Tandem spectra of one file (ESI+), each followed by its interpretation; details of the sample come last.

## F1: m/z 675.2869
- 332.130: 100
- 245.054: 22
- 235.070: 18
- 333.135: 16
- 185.064: 13
- 157.063: 9
- 314.118: 7
- 70.014: 7
- 227.039: 6
- 217.058: 6
- 298.123: 6
- 296.113: 5
- 116.029: 5 C5H4F2N+
- 189.056: 5
- 675.287: 4 C34H37F2N8O5+ (precursor)
- 431.202: 4
- 344.135: 4
- 630.326: 4
- 286.121: 4
- 129.064: 3
- 185.025: 3
- 201.095: 3
-> Formula only (level 4): C34H36F2N8O5, [M+H]+. Elutes at 1.3 min.

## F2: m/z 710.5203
- 710.520: 100 C38H73NNaO9+ (precursor)
- 534.483: 37 C32H65NNaO3+
- 535.487: 14
- 708.169: 3
- 707.169: 2
- 536.490: 2
- 495.261: 2
- 607.392: 2
- 663.459: 2
- 520.509: 2
- 551.336: 2
- 608.394: 1
- 664.461: 1
- 576.491: 1
-> Ion C38H73NNaO9+, likely [M+Na]+ of C38H73NO9; structure open. Another ion of the same compound would help confirm this. Confidence 0.92. Elutes at 6.9 min.

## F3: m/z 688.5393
- 494.489: 100
- 685.439: 37
- 495.491: 36
- 284.277: 33
- 512.501: 29 C32H66NO3+
- 686.442: 25
- 266.265: 15
- 228.209: 13
- 302.288: 12
- 513.504: 11
- 285.280: 9
- 476.478: 7
- 496.497: 4
- 670.527: 3
- 229.214: 3
- 267.266: 2
- 477.483: 2
- 303.293: 2
-> Ion C38H74NO9+, likely [M+H]+ of C38H73NO9; structure open. Confidence 0.99. Elutes at 6.9 min.
Ranked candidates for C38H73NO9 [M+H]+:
48% alpha-glucuronyl ceramide, CCCCCCCCCCCCCCCC(O)C(COC1OC(C(=O)O)C(O)C(O)C1O)NC(=O)CCCCCCCCCCCCC
22% CCCCCCCCCCCCCCCC(=O)NC(COC1OC(C(=O)O)C(O)C(O)C1O)C(O)CCCCCCCCCCCCC
30% something else

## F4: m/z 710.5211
- 710.521: 100 C38H73NNaO9+ (precursor)
- 534.482: 36 C32H65NNaO3+
- 535.486: 13
- 520.507: 6
- 708.174: 3
- 536.491: 3
- 310.297: 3
- 707.176: 2
- 607.395: 2
- 538.513: 2
- 551.326: 2
- 521.510: 1
- 495.258: 1
- 576.497: 1
- 663.456: 1
- 228.208: 1
- 328.309: 1
-> Ion C38H73NNaO9+, likely [M+Na]+ of C38H73NO9; structure open. Another ion of the same compound would help confirm this. Confidence 0.92. Elutes at 6.9 min.

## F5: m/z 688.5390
- 494.488: 100
- 495.492: 38
- 284.277: 36
- 512.500: 30 C32H66NO3+
- 685.436: 20
- 266.264: 15
- 228.209: 14
- 513.504: 12
- 686.441: 11
- 302.288: 10
- 285.280: 7
- 476.476: 7
- 496.496: 5
- 670.529: 4 C38H72NO8+
- 267.268: 3
- 303.294: 2
-> Ion C38H74NO9+, likely [M+H]+ of C38H73NO9; structure open. Confidence 0.99. Elutes at 6.9 min.
Ranked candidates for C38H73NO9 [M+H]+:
48% alpha-glucuronyl ceramide, CCCCCCCCCCCCCCCC(O)C(COC1OC(C(=O)O)C(O)C(O)C1O)NC(=O)CCCCCCCCCCCCC
22% CCCCCCCCCCCCCCCC(=O)NC(COC1OC(C(=O)O)C(O)C(O)C1O)C(O)CCCCCCCCCCCCC
30% something else

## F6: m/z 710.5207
- 710.521: 100 C38H73NNaO9+ (precursor)
- 534.483: 41 C32H65NNaO3+
- 520.505: 15
- 535.487: 12
- 538.516: 6 C34H68NO3+
- 310.294: 6
- 536.490: 4
- 521.509: 4
- 292.283: 2
- 228.207: 2
- 551.325: 2
- 539.519: 2
- 328.302: 1
- 708.172: 1
- 495.260: 1
- 696.541: 1
- 707.174: 1
- 663.452: 1
- 607.397: 1
- 502.496: 1
-> Ion C38H73NNaO9+, likely [M+Na]+ of C38H73NO9; structure open. Class: Sphingolipids. Another ion of the same compound would help confirm this. Confidence 0.92. Elutes at 6.9 min.

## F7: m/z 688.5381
- 494.489: 100 C32H64NO2+
- 284.276: 44
- 495.492: 39
- 685.438: 37
- 512.500: 26 C32H66NO3+
- 266.263: 19
- 686.440: 18
- 228.207: 17
- 302.289: 13
- 513.503: 8
- 285.280: 7
- 476.475: 6
- 496.493: 6
- 229.211: 4
- 670.529: 4 C38H72NO8+
- 303.292: 3
- 477.480: 3
- 267.266: 2
-> Ion C38H74NO9+, likely [M+H]+ of C38H73NO9; structure open. Confidence 0.99. Elutes at 6.9 min.
Ranked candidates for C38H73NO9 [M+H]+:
48% alpha-glucuronyl ceramide, CCCCCCCCCCCCCCCC(O)C(COC1OC(C(=O)O)C(O)C(O)C1O)NC(=O)CCCCCCCCCCCCC
22% CCCCCCCCCCCCCCCC(=O)NC(COC1OC(C(=O)O)C(O)C(O)C1O)C(O)CCCCCCCCCCCCC
30% something else

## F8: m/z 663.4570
- 495.262: 100 C30H40O4P+
- 551.326: 79 C34H48O4P+
- 496.263: 39
- 607.389: 35 C38H56O4P+
- 439.197: 26
- 552.330: 23
- 608.393: 20
- 663.456: 18 C42H64O4P+ (precursor)
- 440.202: 11
- 497.269: 5
- 553.333: 4
- 609.401: 3
- 441.197: 3
- 384.134: 3
- 383.122: 3
- 661.401: 2
-> The ion is C42H64O4P+. Confidence 0.95. Elutes at 8.4 min.

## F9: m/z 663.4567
- 495.262: 100 C30H40O4P+
- 551.327: 68 C34H48O4P+
- 607.392: 51 C38H56O4P+
- 496.266: 38
- 552.328: 29
- 439.197: 26
- 608.395: 22
- 663.456: 17 C42H64O4P+ (precursor)
- 383.128: 8
- 440.199: 8
- 553.332: 5
- 609.396: 4
- 497.270: 3
- 384.134: 3
- 363.165: 3
- 175.006: 2
- 327.062: 2
-> The ion is C42H64O4P+. Confidence 0.95. Elutes at 8.4 min.

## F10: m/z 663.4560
- 495.262: 100 C30H40O4P+
- 551.328: 78 C34H48O4P+
- 607.391: 36 C38H56O4P+
- 496.264: 36
- 439.197: 28
- 552.332: 27
- 608.397: 18
- 663.458: 12 C42H64O4P+ (precursor)
- 553.333: 8
- 497.271: 6
- 383.128: 6
- 440.198: 5
- 384.133: 3
- 661.359: 2
- 307.091: 2
- 609.406: 2
-> The ion is C42H64O4P+. Confidence 0.95. Elutes at 8.4 min.

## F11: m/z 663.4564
- 495.263: 100 C30H40O4P+
- 551.327: 81 C34H48O4P+
- 496.269: 37
- 607.391: 36 C38H56O4P+
- 439.197: 35
- 552.331: 31
- 608.398: 21
- 663.454: 18
- 440.200: 12
- 383.127: 8
- 497.268: 7
- 553.339: 6 C34H50O4P+
- 609.402: 3
- 363.159: 2
-> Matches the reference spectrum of Tris(2,4-di-tert-butylphenyl)phosphate. Formula C42H63O4P, ion [M+H]+, structure CC(C)(C)c1ccc(OP(=O)(Oc2ccc(C(C)(C)C)cc2C(C)(C)C)Oc2ccc(C(C)(C)C)cc2C(C)(C)C)c(C(C)(C)C)c1. Elutes at 8.5 min.

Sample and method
Organism: Xenorhabdus hominickii
Acquired on: impact HD
Run details: strain: DSM 17903; medium: DSMZ medium 1; extract: water; setting: growth temperature 28 C
Project: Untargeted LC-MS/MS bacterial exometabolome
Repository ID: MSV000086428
